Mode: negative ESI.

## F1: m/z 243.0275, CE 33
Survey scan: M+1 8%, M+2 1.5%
78.9590 100 O3P-
243.0280 65 C6H12O8P- precursor
96.9697 8 H2O4P-
202.0786 6
Interpretation: Ion C6H12O8P-, likely [M-H]- of C6H13O8P; structure open. tR 8.5 min.

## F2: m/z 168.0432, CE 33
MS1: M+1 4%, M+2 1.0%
78.9590 100 O3P- loss of C4H11NO
168.0432 27 C4H11NO4P- precursor
Interpretation: Ion C4H11NO4P-, likely [M-H]- of C4H12NO4P; structure open. Likely class: Organic phosphoric acids and derivatives. tR 8.6 min.
Ranked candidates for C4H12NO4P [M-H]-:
  Demanyl phosphate, CN(C)CCOP(=O)(O)O (0.38)
  3-aminobutan-2-yl dihydrogen phosphate, CC(N)C(C)OP(=O)(O)O (0.08)
  none of these (0.54)

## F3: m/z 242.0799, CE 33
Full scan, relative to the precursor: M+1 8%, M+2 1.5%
59.0139 100 C2H3O2-
168.0431 72 C4H11NO4P- loss of C3H6O2
78.9591 54 O3P-
202.0793 20
203.0868 12
242.0803 7 C7H17NO6P- precursor
201.0706 4
Interpretation: The ion is C7H17NO6P-. tR 8.9 min.

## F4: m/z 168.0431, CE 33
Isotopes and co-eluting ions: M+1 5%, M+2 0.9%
78.9590 100 O3P- loss of C4H11NO
168.0434 22 C4H11NO4P- precursor
Interpretation: Ion C4H11NO4P-, likely [M-H]- of C4H12NO4P; structure open. tR 9.0 min.
Ranked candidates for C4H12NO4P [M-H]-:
  Demanyl phosphate, CN(C)CCOP(=O)(O)O (0.38)
  3-aminobutan-2-yl dihydrogen phosphate, CC(N)C(C)OP(=O)(O)O (0.07)
  none of these (0.55)

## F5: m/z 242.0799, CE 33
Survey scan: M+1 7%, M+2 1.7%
59.0139 100 C2H3O2-
168.0433 65 C4H11NO4P- loss of C3H6O2
78.9591 42 O3P-
203.0858 9
202.0791 8
242.0800 7 C7H17NO6P- precursor
99.9608 3
204.2231 3
Interpretation: The ion is C7H17NO6P-. tR 9.0 min.

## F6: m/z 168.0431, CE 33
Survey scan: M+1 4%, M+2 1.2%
78.9591 100 O3P- loss of C4H11NO
168.0434 27 C4H11NO4P- precursor
Interpretation: Ion C4H11NO4P-, likely [M-H]- of C4H12NO4P; structure open. Likely class: Organic phosphoric acids and derivatives. tR 9.1 min.
Ranked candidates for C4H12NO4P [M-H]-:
  Demanyl phosphate, CN(C)CCOP(=O)(O)O (0.38)
  3-aminobutan-2-yl dihydrogen phosphate, CC(N)C(C)OP(=O)(O)O (0.08)
  none of these (0.54)

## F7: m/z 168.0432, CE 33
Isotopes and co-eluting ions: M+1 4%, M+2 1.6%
78.9591 100 O3P- loss of C4H11NO
168.0436 24 C4H11NO4P- precursor
117.9432 3
53.9582 3
58.0336 3
Interpretation: Ion C4H11NO4P-, likely [M-H]- of C4H12NO4P; structure open. tR 9.2 min.
Ranked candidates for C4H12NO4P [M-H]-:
  Demanyl phosphate, CN(C)CCOP(=O)(O)O (0.38)
  3-aminobutan-2-yl dihydrogen phosphate, CC(N)C(C)OP(=O)(O)O (0.09)
  none of these (0.53)

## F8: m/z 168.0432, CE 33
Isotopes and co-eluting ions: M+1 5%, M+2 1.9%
78.9591 100 O3P- loss of C4H11NO
168.0435 29 C4H11NO4P- precursor
119.1534 6
149.9728 6
85.1193 6
Interpretation: Ion C4H11NO4P-, likely [M-H]- of C4H12NO4P; structure open. tR 9.4 min.
Ranked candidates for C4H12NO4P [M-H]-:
  Demanyl phosphate, CN(C)CCOP(=O)(O)O (0.38)
  3-aminobutan-2-yl dihydrogen phosphate, CC(N)C(C)OP(=O)(O)O (0.08)
  none of these (0.54)

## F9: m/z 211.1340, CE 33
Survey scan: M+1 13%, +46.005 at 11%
211.1335 100 C12H19O3- precursor
167.1440 60 C11H19O- loss of CO2
202.0783 51
154.0636 39 C8H10O3-•
203.0853 26
109.0661 13 C7H9O-
111.0817 11 C7H11O-
67.9573 8
88.0089 7
132.1242 7
Interpretation: Ion C12H19O3-, likely [M-H]- of C12H20O3; structure open. tR 12.0 min.
Ranked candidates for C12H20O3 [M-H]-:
  3,4-ditert-butyloxolane-2,5-dione, CC(C)(C)C1C(=O)OC(=O)C1C(C)(C)C (0.04)
  3,3-bis(2-methylpropyl)oxolane-2,5-dione, CC(C)CC1(CC(C)C)CC(=O)OC1=O (0.04)
  3,5-ditert-butyl-5-hydroxyfuran-2-one, CC(C)(C)C1=CC(O)(C(C)(C)C)OC1=O (0.03)
  none of these (0.89)

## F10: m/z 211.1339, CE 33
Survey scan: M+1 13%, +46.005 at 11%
211.1340 100 C12H19O3- precursor
167.1440 64 C11H19O- loss of CO2
154.0633 50 C8H10O3-•
202.0788 46
203.0863 21
109.0662 10 C7H9O-
139.0406 9 C7H7O3- loss of C5H12
111.0816 7 C7H11O-
61.9882 6
Interpretation: The ion is C12H19O3-. tR 12.2 min.

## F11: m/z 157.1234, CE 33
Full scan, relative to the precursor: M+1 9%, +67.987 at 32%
157.1234 100 C9H17O2- precursor
59.0138 30 C2H3O2- loss of C7H14
112.9225 12
113.0607 5 C6H9O2- loss of C3H8
111.1146 3
Interpretation: Ion C9H17O2-, likely [M-H]- of C9H18O2; structure open. tR 12.5 min.

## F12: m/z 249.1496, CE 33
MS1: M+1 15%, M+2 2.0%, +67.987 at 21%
249.1496 100 C15H21O3- precursor
205.1599 27 C14H21O- loss of CO2
202.0788 18
203.0870 9
166.9836 2
184.0014 1
213.2631 1
116.8951 1
Interpretation: Ion C15H21O3-, likely [M-H]- of C15H22O3; structure open. tR 12.6 min.
Ranked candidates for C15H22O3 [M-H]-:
  3,5-Di-Tert-Butyl-4-Hydroxybenzoic Acid, CC(C)(C)c1cc(C(=O)O)cc(C(C)(C)C)c1O (0.15)
  3,5-ditert-butyl-2-hydroxybenzoic acid, CC(C)(C)c1cc(C(=O)O)c(O)c(C(C)(C)C)c1 (0.03)
  none of these (0.82)

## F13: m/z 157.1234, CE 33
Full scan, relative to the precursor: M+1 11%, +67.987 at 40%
157.1233 100 C9H17O2- precursor
59.0138 23 C2H3O2- loss of C7H14
112.9223 7
Interpretation: Ion C9H17O2-, likely [M-H]- of C9H18O2; structure open. tR 12.6 min.
Ranked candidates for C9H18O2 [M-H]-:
  3-ethyl-3,4-dimethylpentanoic acid, CCC(C)(CC(=O)O)C(C)C (0.04)
  3,5,5-trimethyl-hexanoic acid, CC(CC(=O)O)CC(C)(C)C (0.04)
  Heptyl acetate, CCCCCCCOC(C)=O (0.04)
  none of these (0.88)

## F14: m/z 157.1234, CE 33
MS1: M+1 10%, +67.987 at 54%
157.1235 100 C9H17O2- precursor
59.0139 28 C2H3O2- loss of C7H14
112.9225 7
113.0613 3 C6H9O2- loss of C3H8
Interpretation: Ion C9H17O2-, likely [M-H]- of C9H18O2; structure open. tR 12.8 min.

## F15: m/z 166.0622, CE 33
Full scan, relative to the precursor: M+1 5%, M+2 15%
166.0636 100 C7H8N3O2- precursor
85.0408 69 C3H5N2O- loss of C4H3NO
97.0408 61 C4H5N2O- loss of C3H3NO
139.0510 44 C6H7N2O2- loss of HCN
70.0300 27 C3H4NO- loss of C4H4N2O
78.9590 20
123.0808 18
Interpretation: The ion is C7H8N3O2-. tR 12.8 min.

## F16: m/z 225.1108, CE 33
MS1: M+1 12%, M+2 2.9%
143.1078 100 C8H15O2- loss of C2H3NaO2
202.0788 78
203.0863 39
225.1114 36 C10H18NaO4- precursor
59.0139 27 C2H3O2-
201.0712 3
181.1601 3
69.9909 3
Interpretation: Ion C10H18NaO4-, likely [M-H+HCOONa]- of C9H18O2; structure open. Another ion of the same compound would help confirm this. tR 12.8 min.

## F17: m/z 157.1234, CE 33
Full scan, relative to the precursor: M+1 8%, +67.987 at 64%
157.1233 100 C9H17O2- precursor
59.0138 28 C2H3O2- loss of C7H14
112.9224 8
58.8914 2
113.0605 2 C6H9O2- loss of C3H8
126.9729 2
Interpretation: Ion C9H17O2-, likely [M-H]- of C9H18O2; structure open. tR 12.9 min.

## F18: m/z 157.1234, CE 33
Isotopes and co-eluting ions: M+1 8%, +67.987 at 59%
157.1233 100 C9H17O2- precursor
59.0139 26 C2H3O2- loss of C7H14
112.9228 7
113.0610 2 C6H9O2- loss of C3H8
75.0086 2
Interpretation: Ion C9H17O2-, likely [M-H]- of C9H18O2; structure open. tR 13.0 min.

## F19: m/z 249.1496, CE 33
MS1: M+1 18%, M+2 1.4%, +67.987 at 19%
249.1497 100 C15H21O3- precursor
205.1598 27 C14H21O- loss of CO2
202.0788 18
203.0866 8
202.1009 2
189.1275 1 C13H17O- loss of C2H4O2
93.0344 1 C6H5O-
166.9827 1
79.9573 1
205.1066 1
83.0997 1
Interpretation: Ion C15H21O3-, likely [M-H]- of C15H22O3; structure open. tR 13.0 min.
Ranked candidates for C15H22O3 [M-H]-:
  3,5-Di-Tert-Butyl-4-Hydroxybenzoic Acid, CC(C)(C)c1cc(C(=O)O)cc(C(C)(C)C)c1O (0.15)
  3,5-ditert-butyl-2-hydroxybenzoic acid, CC(C)(C)c1cc(C(=O)O)c(O)c(C(C)(C)C)c1 (0.03)
  none of these (0.82)

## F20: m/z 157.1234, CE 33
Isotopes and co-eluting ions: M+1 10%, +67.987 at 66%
157.1234 100 C9H17O2- precursor
59.0139 34 C2H3O2- loss of C7H14
112.9227 5
150.8475 2
75.0088 2
Interpretation: Ion C9H17O2-, likely [M-H]- of C9H18O2; structure open. tR 13.1 min.
Ranked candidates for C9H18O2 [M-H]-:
  Heptyl acetate, CCCCCCCOC(C)=O (0.17)
  none of these (0.83)

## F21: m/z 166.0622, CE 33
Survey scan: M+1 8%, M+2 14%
97.0408 100 C4H5N2O- loss of C3H3NO
166.0625 93 C7H8N3O2- precursor
139.0513 51 C6H7N2O2- loss of HCN
85.0407 48 C3H5N2O- loss of C4H3NO
Interpretation: Ion C7H8N3O2-, likely [M-H]- of C7H9N3O2; structure open. tR 13.1 min.
Ranked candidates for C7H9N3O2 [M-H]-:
  1-(1,2-oxazol-5-ylmethyl)imidazolidin-2-one, O=C1NCCN1Cc1ccno1 (0.13)
  none of these (0.87)

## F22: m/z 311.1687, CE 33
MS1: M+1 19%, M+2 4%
311.1688 100 C17H27O3S- precursor
183.0122 27 C8H7O3S-
202.0788 10
274.8806 6
203.0863 5
292.8917 5
184.0203 2
197.0275 2 C9H9O3S-
59.0138 1 C2H3O2-
170.0044 1
198.0353 1
79.9577 1
Interpretation: Ion C17H27O3S-, likely [M-H]- of C17H28O3S; structure open. Likely class: Benzene and substituted derivatives. tR 13.1 min.
Ranked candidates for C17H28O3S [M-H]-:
  4-undecan-3-ylbenzenesulfonic acid, CCCCCCCCC(CC)c1ccc(S(=O)(=O)O)cc1 (0.08)
  C11-LAS, CCCCCCC(CCCC)c1ccc(S(=O)(=O)O)cc1 (0.06)
  4-undecan-2-ylbenzenesulfonic acid, CCCCCCCCCC(C)c1ccc(S(=O)(=O)O)cc1 (0.05)
  4-undecan-6-ylbenzenesulfonic acid, CCCCCC(CCCCC)c1ccc(S(=O)(=O)O)cc1 (0.04)
  4-undecan-4-ylbenzenesulfonic acid, CCCCCCCC(CCC)c1ccc(S(=O)(=O)O)cc1 (in silico) (0.03)
  none of these (0.74)

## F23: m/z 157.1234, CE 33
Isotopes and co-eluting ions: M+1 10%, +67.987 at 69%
157.1234 100 C9H17O2- precursor
59.0139 42 C2H3O2- loss of C7H14
112.9226 10
126.9024 2
Interpretation: Ion C9H17O2-, likely [M-H]- of C9H18O2; structure open. tR 13.2 min.
Ranked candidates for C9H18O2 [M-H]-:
  Heptyl acetate, CCCCCCCOC(C)=O (0.17)
  none of these (0.83)

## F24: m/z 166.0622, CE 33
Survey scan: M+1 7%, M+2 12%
97.0409 100 C4H5N2O- loss of C3H3NO
166.0627 91 C7H8N3O2- precursor
85.0411 71 C3H5N2O- loss of C4H3NO
139.0515 68 C6H7N2O2- loss of HCN
78.9591 26
119.0746 26
140.1561 24
Interpretation: Ion C7H8N3O2-, likely [M-H]- of C7H9N3O2; structure open. tR 13.2 min.
Ranked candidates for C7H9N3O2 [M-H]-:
  1-(1,2-oxazol-5-ylmethyl)imidazolidin-2-one, O=C1NCCN1Cc1ccno1 (0.13)
  none of these (0.87)

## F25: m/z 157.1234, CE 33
59.0139 100 C2H3O2- loss of C7H14
157.1233 83 C9H17O2- precursor
112.9226 32
114.9338 7
75.0091 6
108.8429 3
Interpretation: Ion C9H17O2-, likely [M-H]- of C9H18O2; structure open. tR 13.4 min.
Ranked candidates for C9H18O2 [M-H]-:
  Heptyl acetate, CCCCCCCOC(C)=O (0.10)
  3,5,5-trimethyl-hexanoic acid, CC(CC(=O)O)CC(C)(C)C (0.07)
  none of these (0.83)

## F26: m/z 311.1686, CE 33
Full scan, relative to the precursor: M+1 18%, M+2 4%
311.1689 100 C17H27O3S- precursor
183.0122 28 C8H7O3S-
202.0788 16
203.0866 7
292.8921 3
274.8825 3
184.0202 3 C8H8O3S-•
197.0286 1 C9H9O3S-
201.0701 1
170.0044 1
61.9884 1
59.0139 1
225.1505 1
Interpretation: Ion C17H27O3S-, likely [M-H]- of C17H28O3S; structure open. Likely class: Benzene and substituted derivatives. tR 13.4 min.
Ranked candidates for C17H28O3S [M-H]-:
  4-undecan-3-ylbenzenesulfonic acid, CCCCCCCCC(CC)c1ccc(S(=O)(=O)O)cc1 (0.08)
  C11-LAS, CCCCCCC(CCCC)c1ccc(S(=O)(=O)O)cc1 (0.06)
  4-undecan-2-ylbenzenesulfonic acid, CCCCCCCCCC(C)c1ccc(S(=O)(=O)O)cc1 (0.05)
  4-undecan-6-ylbenzenesulfonic acid, CCCCCC(CCCCC)c1ccc(S(=O)(=O)O)cc1 (0.04)
  4-undecan-4-ylbenzenesulfonic acid, CCCCCCCC(CCC)c1ccc(S(=O)(=O)O)cc1 (in silico) (0.03)
  none of these (0.74)

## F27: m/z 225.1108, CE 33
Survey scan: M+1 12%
143.1077 100 C8H15O2- loss of C2H3NaO2
202.0788 75
225.1103 38 C10H18NaO4- precursor
203.0867 36
59.0137 25 C2H3O2-
61.9884 9
143.0713 5 C7H11O3- loss of C3H7NaO
Interpretation: Ion C10H18NaO4-, likely [M-H+HCOONa]- of C9H18O2; structure open. Another ion of the same compound would help confirm this. tR 13.4 min.

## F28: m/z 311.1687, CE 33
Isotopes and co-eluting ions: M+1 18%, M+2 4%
311.1686 100 C17H27O3S- precursor
183.0121 28 C8H7O3S-
202.0788 16
203.0861 9
274.8821 3
184.0193 3 C8H8O3S-•
292.8930 2
197.0276 2 C9H9O3S-
59.0138 1 C2H3O2-
170.0038 1
202.1033 1
182.9818 1
Interpretation: Ion C17H27O3S-, likely [M-H]- of C17H28O3S; structure open. Likely class: Benzene and substituted derivatives. tR 13.5 min.
Ranked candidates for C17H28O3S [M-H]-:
  4-undecan-3-ylbenzenesulfonic acid, CCCCCCCCC(CC)c1ccc(S(=O)(=O)O)cc1 (0.08)
  C11-LAS, CCCCCCC(CCCC)c1ccc(S(=O)(=O)O)cc1 (0.06)
  4-undecan-2-ylbenzenesulfonic acid, CCCCCCCCCC(C)c1ccc(S(=O)(=O)O)cc1 (0.05)
  4-undecan-6-ylbenzenesulfonic acid, CCCCCC(CCCCC)c1ccc(S(=O)(=O)O)cc1 (0.04)
  4-undecan-4-ylbenzenesulfonic acid, CCCCCCCC(CCC)c1ccc(S(=O)(=O)O)cc1 (in silico) (0.03)
  none of these (0.74)

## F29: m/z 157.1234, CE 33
59.0138 100 C2H3O2- loss of C7H14
157.1233 69 C9H17O2- precursor
112.9225 27
75.0089 10
114.9343 9
113.0981 4
104.8468 4
101.8953 3
Interpretation: Ion C9H17O2-, likely [M-H]- of C9H18O2; structure open. tR 13.6 min.
Ranked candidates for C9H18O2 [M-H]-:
  Heptyl acetate, CCCCCCCOC(C)=O (0.10)
  3,5,5-trimethyl-hexanoic acid, CC(CC(=O)O)CC(C)(C)C (0.07)
  none of these (0.83)

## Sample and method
Mass spectrometer: Thermo Orbitrap Exploris 120
Preparation in this study: 25 mg colon homogenized in cold 80% methanol, dried, reconstituted; HILIC (BEH Amide) LC on Orbitrap Exploris 120, negative ESI, m/z 70-1050; pooled QC injected every 10 runs.
This injection: run type: pooled QC; material: Colon; chromatography: HILIC; ACQUITY UPLC BEH Amide (150 x 2.1 mm, 1.7 μm)
Dataset: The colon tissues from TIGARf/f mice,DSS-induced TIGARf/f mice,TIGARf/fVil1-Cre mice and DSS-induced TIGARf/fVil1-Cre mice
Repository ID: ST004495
